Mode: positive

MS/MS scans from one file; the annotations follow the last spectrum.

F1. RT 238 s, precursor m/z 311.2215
**abundant (> 30 %)** 311.2198 [precursor]
**less abundant (10–30 %)** 81.0702 [C6H9+]; 93.0701 [C7H9+]; 95.0857 [C7H11+]; 107.0858 [C8H11+]; 125.0965 [C8H13O+]; 275.2011 [C18H27O2+ (2 H2O lost)]; 293.2116 [C18H29O3+ (H2O lost)]
**low abundance (≤ 10 %)** 67.0547 [C5H7+]; 69.0703 [C5H9+]; 79.0545 [C6H7+]; 83.0858 [C6H11+]; 91.0544 [C7H7+]; 97.0650 [C6H9O+]; 97.1014 [C7H13+]; 99.0806; 105.0702 [C8H9+]; 109.1015 [C8H13+]; 119.0859 [C9H11+]; 121.0652; 121.1016 [C9H13+]; 131.0860 [C10H11+]; 133.1017 [C10H13+]; 135.1173 [C10H15+]; 145.1017 [C11H13+]; 147.1173 [C11H15+]; 163.1121 [C11H15O+]; 277.2168
F2. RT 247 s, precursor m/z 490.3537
**abundant (> 30 %)** 255.2111 [C19H27+]; 273.2217 [C19H29O+]; 430.3323 [C27H44NO3+ (C2H4O2 lost)]; 431.3356; 490.3535 [precursor]
**less abundant (10–30 %)** 70.0656 [C4H8N+]; 121.0652 [C8H9O+]; 161.1328 [C12H17+]; 274.2251; 383.2952 [C26H39O2+]; 412.3217 [C27H42NO2+ (C2H6O3 lost)]
**low abundance (≤ 10 %)** 100.0759 [C5H10NO+]; 107.0858 [C8H11+]; 119.0859 [C9H11+]; 121.1015 [C9H13+]; 133.1017 [C10H13+]; 135.1173 [C10H15+]; 145.1016 [C11H13+]; 147.1173 [C11H15+]; 159.1172 [C12H15+]; 161.0964 [C11H13O+]; 165.0914 [C10H13O2+]; 173.1330 [C13H17+]; 178.1232 [C11H16NO+]; 256.2145; 384.2985; 413.3256; 472.3429 [C29H46NO4+ (H2O lost)]
F3. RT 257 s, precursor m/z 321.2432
**abundant (> 30 %)** 81.0703 [C6H9+]; 93.0702 [C7H9+]; 95.0858 [C7H11+]; 105.0704 [C8H9+]; 107.0859 [C8H11+]; 109.1015 [C8H13+]; 121.1017 [C9H13+]; 133.1017 [C10H13+]; 145.1018 [C11H13+]; 161.1329 [C12H17+]; 186.9128; 189.1645 [C14H21+]; 276.1967
F4. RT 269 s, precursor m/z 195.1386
**abundant (> 30 %)** 67.0547 [C5H7+]; 81.0337 [C5H5O+]; 81.0701 [C6H9+]; 93.0700 [C7H9+]; 113.9639; 121.0650 [C8H9O+ (C4H10O lost)]; 195.1385 [precursor]
**less abundant (10–30 %)** 55.0548 [C4H7+]; 79.0545 [C6H7+]; 83.0493 [C5H7O+]; 91.0543 [C7H7+]; 95.0492 [C6H7O+]; 95.0856 [C7H11+]; 97.0649 [C6H9O+ (C6H10O lost)]; 105.0701 [C8H9+ (C4H10O2 lost)]; 107.0857 [C8H11+ (C4H8O2 lost)]; 117.0700 [C9H9+ (C3H10O2 lost)]; 121.1015 [C9H13+ (C3H6O2 lost)]; 125.9645; 126.9724; 131.0859 [C10H11+ (C2H8O2 lost)]; 131.9513; 131.9746; 133.1017 [C10H13+ (C2H6O2 lost)]; 135.0810 [C9H11O+ (C3H8O lost)]; 149.1328 [C11H17+ (CH2O2 lost)]; 159.1171 [C12H15+ (2 H2O lost)]; 172.9777
F5. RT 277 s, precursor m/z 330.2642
**abundant (> 30 %)** 71.0859 [C5H11+]; 81.0702 [C6H9+]; 97.1014 [C7H13+]; 99.0807 [C6H11O+]; 125.0965 [C8H13O+]; 171.1019 [C9H15O3+]; 189.1127 [C9H17O4+]; 277.2167 [C18H29O2+ (2 H2O + NH3 lost)]
**less abundant (10–30 %)** 55.0548 [C4H7+]; 67.0547 [C5H7+]; 79.0545 [C6H7+]; 81.0338 [C5H5O+]; 83.0858 [C6H11+]; 93.0701 [C7H9+]; 95.0857 [C7H11+]; 107.0494 [C7H7O+]; 107.0858 [C8H11+]; 109.1015 [C8H13+]; 121.1015 [C9H13+]; 133.1017 [C10H13+]; 135.0809 [C9H11O+]; 135.1173 [C10H15+]; 151.1121 [C10H15O+]; 161.1328 [C12H17+]; 163.1120 [C11H15O+]; 179.1435 [C12H19O+]; 278.2201; 295.2274 [C18H31O3+ (H2O + NH3 lost)]
F6. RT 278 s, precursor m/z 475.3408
**abundant (> 30 %)** 165.0913 [C10H13O2+]
**less abundant (10–30 %)** 166.0946; 475.3395 [precursor]
**low abundance (≤ 10 %)** 69.0702; 81.0702 [C6H9+]; 89.0599; 93.0701; 95.0856 [C7H11+]; 107.0858 [C8H11+]; 109.1014 [C8H13+]; 121.1014; 133.0864; 133.1015; 135.1172; 149.0963 [C10H13O+]; 161.1325; 189.1279; 205.1228 [C13H17O2+]
F7. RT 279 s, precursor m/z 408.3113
**abundant (> 30 %)** 145.1016 [C11H13+]; 309.2581 [C23H33+ (CH9NO4 lost)]; 355.2637 [C24H35O2+ (2 H2O + NH3 lost)]; 373.2742 [C24H37O3+ (H2O + NH3 lost)]
**less abundant (10–30 %)** 149.1328 [C11H17+]; 215.1798 [C16H23+]; 310.2615; 337.2531 [C24H33O+ (H9NO3 lost)]; 356.2671; 374.2776; 391.2848 [C24H39O4+ (NH3 lost)]
**low abundance (≤ 10 %)** 81.0701 [C6H9+]; 95.0857 [C7H11+]; 107.0858 [C8H11+]; 109.1015 [C8H13+]; 121.1015 [C9H13+]; 146.1049; 147.1172 [C11H15+]; 159.1171 [C12H15+]; 161.1327 [C12H17+]; 199.1488 [C15H19+]; 201.1645 [C15H21+]; 213.1643 [C16H21+]; 227.1798; 245.1540; 319.2425; 338.2564; 392.2882
F8. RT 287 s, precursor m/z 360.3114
**abundant (> 30 %)** 81.0702 [C6H9+]; 86.0967 [C5H12N+]; 95.0858 [C7H11+]; 109.1016 [C8H13+]; 264.2327 [C17H30NO+ (C3H12O3 lost)]; 279.2323 [C18H31O2+ (C2H11NO2 lost)]; 297.2432 [C18H33O3+ (C2H9NO lost)]
**less abundant (10–30 %)** 67.0548 [C5H7+]; 107.0859 [C8H11+]; 121.1016 [C9H13+]; 280.2364
F9. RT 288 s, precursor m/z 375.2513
**abundant (> 30 %)** 375.2512 [precursor]
**less abundant (10–30 %)** 240.2326; 315.2299 [C19H32NaO2+ (C2H4O2 lost)]
**low abundance (≤ 10 %)** 83.0106 [C2H4NaO2+]; 90.9768; 95.0857 [C7H11+]; 107.0858; 109.1015 [C8H13+]; 121.1015; 135.1173 [C10H15+]; 151.0968 [C6H15O4+]; 241.2361; 307.2249 [C17H32NaO3+ (C4H4O lost)]; 308.2284; 316.2334; 357.2405 [C21H34NaO3+ (H2O lost)]
F10. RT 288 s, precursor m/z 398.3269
**abundant (> 30 %)** 67.0547 [C5H7+]; 71.0860 [C5H11+]; 81.0702 [C6H9+]; 85.0287 [C4H5O2+]; 93.0702 [C7H9+]; 95.0857 [C7H11+]; 107.0859 [C8H11+]; 109.1017 [C8H13+]; 111.0445 [C6H7O2+]; 113.0601 [C6H9O2+]; 121.1017 [C9H13+]; 133.1017 [C10H13+]; 135.1175 [C10H15+]; 145.1019 [C11H13+]; 147.1174 [C11H15+]; 149.1331 [C11H17+]; 155.0709 [C8H11O3+]; 161.1330 [C12H17+]; 217.1956 [C16H25+]
**less abundant (10–30 %)** 57.0706 [C4H9+]; 79.0545 [C6H7+]; 83.0860 [C6H11+]; 85.1014 [C6H13+]; 119.0861 [C9H11+]; 131.0861 [C10H11+]; 159.1174 [C12H15+]; 181.1231 [C11H17O2+]; 317.2484 [C21H33O2+ (C2H11NO2 lost)]
F11. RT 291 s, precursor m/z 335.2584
**abundant (> 30 %)** 67.0547 [C5H7+]; 81.0701 [C6H9+]; 85.0286 [C4H5O2+]; 95.0857 [C7H11+]; 121.1015 [C9H13+]; 135.1172 [C10H15+]
**less abundant (10–30 %)** 60.0449; 61.0289 [C2H5O2+]; 79.0545 [C6H7+]; 83.0494 [C5H7O+]; 87.0442 [C4H7O2+]; 91.0544 [C7H7+]; 93.0701 [C7H9+]; 103.0392 [C4H7O3+]; 107.0858 [C8H11+]; 109.1015 [C8H13+]; 113.0600 [C6H9O2+]; 133.1016 [C10H13+]; 145.1016 [C11H13+]; 147.1172 [C11H15+]; 149.1328 [C11H17+]; 159.1171 [C12H15+]; 161.1327 [C12H17+]; 217.1954 [C16H25+]; 231.2110 [C17H27+]; 233.2267 [C17H29+]; 243.2110 [C18H27+ (C3H8O3 lost)]; 317.2479 [C21H33O2+ (H2O lost)]
F12. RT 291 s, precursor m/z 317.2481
**abundant (> 30 %)** 67.0547 [C5H7+]; 81.0338 [C5H5O+]; 81.0701 [C6H9+]; 87.0443 [C4H7O2+]; 93.0700 [C7H9+]; 95.0857 [C7H11+]; 113.0600 [C6H9O2+]; 121.1014 [C9H13+]; 135.1172 [C10H15+]; 159.1171 [C12H15+]; 243.2111 [C18H27+ (C3H6O2 lost)]; 317.2480 [precursor]
**less abundant (10–30 %)** 79.0545 [C6H7+]; 83.0858 [C6H11+]; 91.0544 [C7H7+]; 95.0493 [C6H7O+]; 97.0650 [C6H9O+]; 105.0702 [C8H9+]; 107.0858 [C8H11+]; 109.1015 [C8H13+]; 119.0859 [C9H11+]; 123.1172 [C9H15+]; 131.0860 [C10H11+]; 133.1017 [C10H13+]; 145.1016 [C11H13+]; 147.1172 [C11H15+]; 161.1327 [C12H17+]; 173.1329 [C13H17+]
F13. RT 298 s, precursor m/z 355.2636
**abundant (> 30 %)** 81.0701 [C6H9+]; 95.0857 [C7H11+]; 135.1172 [C10H15+]; 337.2532 [C24H33O+ (H2O lost)]; 355.2636 [precursor]
**less abundant (10–30 %)** 67.0546 [C5H7+]; 69.0703 [C5H9+]; 71.0859 [C5H11+]; 79.0545 [C6H7+]; 93.0700 [C7H9+]; 99.0806 [C6H11O+]; 105.0701 [C8H9+]; 107.0858 [C8H11+]; 109.1014 [C8H13+]; 111.0807 [C7H11O+]; 119.0859 [C9H11+]; 121.1015 [C9H13+]; 133.1016 [C10H13+]; 145.1015 [C11H13+]; 147.1172 [C11H15+]; 149.1328 [C11H17+]; 151.1120 [C10H15O+]; 159.1171 [C12H15+]; 161.1327 [C12H17+]; 213.1642 [C16H21+]; 227.0705; 319.2424 [C24H31+ (2 H2O lost)]; 338.2562
F14. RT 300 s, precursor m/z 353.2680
**abundant (> 30 %)** 67.0547 [C5H7+]; 79.0545 [C6H7+]; 81.0701 [C6H9+]; 93.0700 [C7H9+]; 95.0856 [C7H11+]; 107.0858 [C8H11+]; 109.1015 [C8H13+]; 121.1015 [C9H13+]; 135.1172 [C10H15+]; 149.1330 [C11H17+]; 161.1326 [C12H17+]; 261.2214 [C18H29O+ (C3H8O3 lost)]; 353.2675 [precursor]
**less abundant (10–30 %)** 83.0858 [C6H11+]; 90.9768; 105.0703 [C8H9+]; 111.0807 [C7H11O+]; 119.0859 [C9H11+]; 120.0811; 123.1171 [C9H15+]; 131.0860 [C10H11+]; 133.1017 [C10H13+]; 145.1016 [C11H13+]; 147.1173 [C11H15+]; 159.1171 [C12H15+]; 163.1485 [C12H19+]; 173.1327 [C13H17+]; 243.2114 [C18H27+]
F15. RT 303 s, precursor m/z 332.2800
**abundant (> 30 %)** 81.0701 [C6H9+]; 95.0856 [C7H11+]; 121.1015 [C9H13+]; 139.1122 [C9H15O+]; 201.1491 [C11H21O3+]; 203.1284 [C10H19O4+]; 279.2321 [C18H31O2+ (2 H2O + NH3 lost)]
**less abundant (10–30 %)** 67.0546 [C5H7+]; 69.0703 [C5H9+]; 93.0700 [C7H9+]; 97.1013 [C7H13+]; 109.1014 [C8H13+]; 123.1171 [C9H15+]; 137.1330 [C10H17+]; 147.1172 [C11H15+]; 183.1384; 185.1177; 223.0639; 261.2215 [C18H29O+ (H9NO3 lost)]; 280.2355; 297.2427 [C18H33O3+ (H2O + NH3 lost)]
**low abundance (≤ 10 %)** 79.0545 [C6H7+]; 83.0857 [C6H11+]; 107.0857 [C8H11+]; 131.0859 [C10H11+]; 135.1172 [C10H15+]; 202.1525; 225.0432
F16. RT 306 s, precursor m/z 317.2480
**abundant (> 30 %)** 67.0547 [C5H7+]; 71.0859 [C5H11+]; 81.0338 [C5H5O+]; 81.0702 [C6H9+]; 93.0701 [C7H9+]; 95.0857 [C7H11+]; 99.0806 [C6H11O+]; 317.2479 [precursor]
**less abundant (10–30 %)** 69.0703 [C5H9+]; 79.0545 [C6H7+]; 83.0494 [C5H7O+]; 83.0858 [C6H11+]; 86.0966; 91.0544 [C7H7+]; 95.0493 [C6H7O+]; 97.0650 [C6H9O+]; 105.0702 [C8H9+]; 107.0858 [C8H11+]; 109.1015 [C8H13+]; 119.0859 [C9H11+]; 121.0651 [C8H9O+]; 121.1015 [C9H13+]; 131.0860 [C10H11+]; 133.1016 [C10H13+]; 135.0445 [C8H7O2+]; 147.1173 [C11H15+]; 153.1277 [C10H17O+]; 193.1231 [C12H17O2+]
F17. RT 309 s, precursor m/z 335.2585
**abundant (> 30 %)** 81.0338 [C5H5O+]
**less abundant (10–30 %)** 67.0547 [C5H7+]; 69.0703 [C5H9+]; 81.0702 [C6H9+]; 95.0493 [C6H7O+]; 95.0857 [C7H11+]; 109.1015 [C8H13+]; 121.1016 [C9H13+]
**low abundance (≤ 10 %)** 55.0548 [C4H7+]; 57.0705 [C4H9+]; 64.9779; 82.0371; 83.0858 [C6H11+]; 91.0544 [C7H7+]; 93.0701 [C7H9+]; 97.1014 [C7H13+]; 105.0702 [C8H9+]; 107.0858 [C8H11+]; 113.0600 [C6H9O2+]; 119.0860 [C9H11+]; 123.1172 [C9H15+]; 131.0861 [C10H11+]; 133.1017 [C10H13+]; 135.1173 [C10H15+]; 145.1017; 147.1173 [C11H15+]; 217.1956 [C16H25+]; 317.2481 [C21H33O2+ (H2O lost)]
F18. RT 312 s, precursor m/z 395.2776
**abundant (> 30 %)** 335.2562 [C19H36NaO3+ (C2H4O2 lost)]; 395.2774 [precursor]
**less abundant (10–30 %)** 336.2595; 379.3145
**low abundance (≤ 10 %)** 67.0547; 69.0452; 81.0702 [C6H9+]; 93.0701 [C7H9+]; 95.0857 [C7H11+]; 96.0446; 109.1015; 135.0810; 155.0707 [C8H11O3+]; 175.1122
F19. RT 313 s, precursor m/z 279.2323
**abundant (> 30 %)** 67.0547 [C5H7+]; 69.0703 [C5H9+]; 81.0701 [C6H9+]; 93.0701 [C7H9+]; 95.0857 [C7H11+]; 109.1015 [C8H13+]; 121.1015 [C9H13+]; 279.2322 [precursor]
**less abundant (10–30 %)** 55.0548 [C4H7+]; 57.0704 [C4H9+]; 64.9779; 71.0859 [C5H11+]; 79.0545 [C6H7+]; 83.0857 [C6H11+]; 97.1014 [C7H13+]; 107.0858 [C8H11+]; 119.0859 [C9H11+]; 123.1172 [C9H15+]; 133.1017 [C10H13+]; 135.1172 [C10H15+]; 137.1330 [C10H17+]; 139.1122 [C9H15O+]; 147.1172 [C11H15+]; 149.0237; 149.1329 [C11H17+]; 261.2216 [C18H29O+ (H2O lost)]
**low abundance (≤ 10 %)** 105.0702 [C8H9+]; 131.0860 [C10H11+]
F20. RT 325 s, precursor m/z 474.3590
**abundant (> 30 %)** 89.0599; 109.1016 [C8H13+]; 133.0864; 149.0964 [C10H13O+]; 165.0915 [C10H13O2+]
**less abundant (10–30 %)** 81.0702 [C6H9+]; 95.0857 [C7H11+]; 107.0858 [C8H11+]; 121.1016 [C9H13+]; 133.1017 [C10H13+]; 135.1173 [C10H15+]; 147.1174 [C11H15+]; 149.1331 [C11H17+]; 151.0757 [C9H11O2+]; 159.1172 [C12H15+]; 161.1331 [C12H17+]; 163.1484 [C12H19+]; 173.1331 [C13H17+]; 177.1645 [C13H21+]; 189.1643 [C14H21+]; 191.1078 [C12H15O2+]; 193.1595 [C13H21O+]; 205.1231 [C13H17O2+]; 339.1924; 411.3274 [C28H43O2+ (CH5NO2 lost)]; 439.3224 [C29H43O3+ (H2O + NH3 lost)]; 457.3318 [C29H45O4+ (NH3 lost)]
F21. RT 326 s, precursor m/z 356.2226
**abundant (> 30 %)** 74.0968 [C4H12N+]; 135.0445 [C8H7O2+]; 135.1173 [C10H15+]; 255.1383 [C17H19O2+]; 356.2226 [precursor]
**less abundant (10–30 %)** 57.0705 [C4H9+]; 133.1017 [C10H13+]; 234.1857 [C15H24NO+]; 257.1518
**low abundance (≤ 10 %)** 67.0547 [C5H7+]; 81.0702 [C6H9+]; 90.9768; 91.0544 [C7H7+]; 93.0701 [C7H9+]; 95.0857; 107.0858 [C8H11+]; 119.0860; 121.1016; 123.0420; 136.0480; 136.1208; 149.0238 [C8H5O3+]; 173.0602; 185.0604; 215.1071 [C14H15O2+]; 235.1890; 256.1419; 317.2079
F22. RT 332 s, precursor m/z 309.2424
**abundant (> 30 %)** 67.0546 [C5H7+]; 81.0701 [C6H9+]; 85.0286; 95.0856 [C7H11+]; 109.1014 [C8H13+]; 113.0599 [C6H9O2+]; 121.1015 [C9H13+]
**less abundant (10–30 %)** 55.0548 [C4H7+]; 69.0703 [C5H9+]; 71.0859 [C5H11+]; 79.0545 [C6H7+]; 81.0338; 83.0857 [C6H11+]; 87.0442; 93.0700 [C7H9+]; 95.0492; 97.1014 [C7H13+]; 107.0857 [C8H11+]; 123.1172 [C9H15+]; 135.1172 [C10H15+]; 191.1799 [C14H23+]
**low abundance (≤ 10 %)** 119.0859; 131.0859; 133.1015; 147.1173; 149.1328 [C11H17+]; 279.2320; 291.2321 [C19H31O2+ (H2O lost)]

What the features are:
F1 (311.2215): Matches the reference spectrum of FA 18:2;O3: C18H32O5, ion [M+H-H2O]+. Only the carbons, unsaturation and extra oxygens of the chain are known.
F2 (490.3537): Ion formula C29H48NO5+; adduct and structure open.
F3 (321.2432): Ion formula C20H33O3+; adduct and structure open.
F4 (195.1386): Ion formula C12H19O2+; adduct and structure open.
F5 (330.2642): Ion formula C18H36NO4+; adduct and structure open.
F6 (475.3408): Ion formula C29H47O5+; adduct and structure open.
F7 (408.3113): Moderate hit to 12-Ketolithocholic acid, C12CC(=O)C3(C)C(C(C)CCC(=O)O)CCC3C1CCC1CC(O)CCC12C; C24H38O4 as [M+NH4]+. The formula is firmer than the structure.
F8 (360.3114): Ion formula probably C20H42NO4+.
F9 (375.2513): Likely formula C21H36O4 ([M+Na]+, ion C21H36NaO4+).
F10 (398.3269): Ion formula C23H44NO4+; adduct and structure open.
F11 (335.2584): Ion formula C21H35O3+; adduct and structure open.
F12 (317.2481): Ion formula C21H33O2+; adduct and structure open. May be an in-source fragment of F10.
F13 (355.2636): Ion formula C24H35O2+; adduct and structure open.
F14 (353.2680): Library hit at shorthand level: MG 18:3 | C21H36O4 | [M+H]+.
F15 (332.2800): Likely formula C18H34O4 ([M+NH4]+, ion C18H38NO4+).
Chance of each structure for C18H34O4 [M+NH4]+: CCCCCCC(O)CC(=O)CCCCCCCCC(=O)O (in silico): 5% | 8-hydroxy-8-(3-octyloxiran-2-yl)octanoic acid, CCCCCCCCC1OC1C(O)CCCCCCC(=O)O: 3% | not listed: 92%
F16 (317.2480): Formula only (level 4): ion C21H33O2+; adduct uncertain.
F17 (335.2585): Ion formula C21H35O3+; adduct and structure open.
F18 (395.2776): Likely formula C21H40O5 ([M+Na]+, ion C21H40NaO5+).
F19 (279.2323): Ion formula C18H31O2+; adduct and structure open.
F20 (474.3590): Ion formula C29H48NO4+; adduct and structure open.
F21 (356.2226): Ion formula C22H30NO3+; adduct and structure open.
F22 (309.2424): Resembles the [M+H-H2O]+ spectrum of FA 18:1 (m/z 265.2526); the precursor differs by +CO2. 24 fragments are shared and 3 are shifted. That gives C19H33O3+. The formula is firmer than the structure.
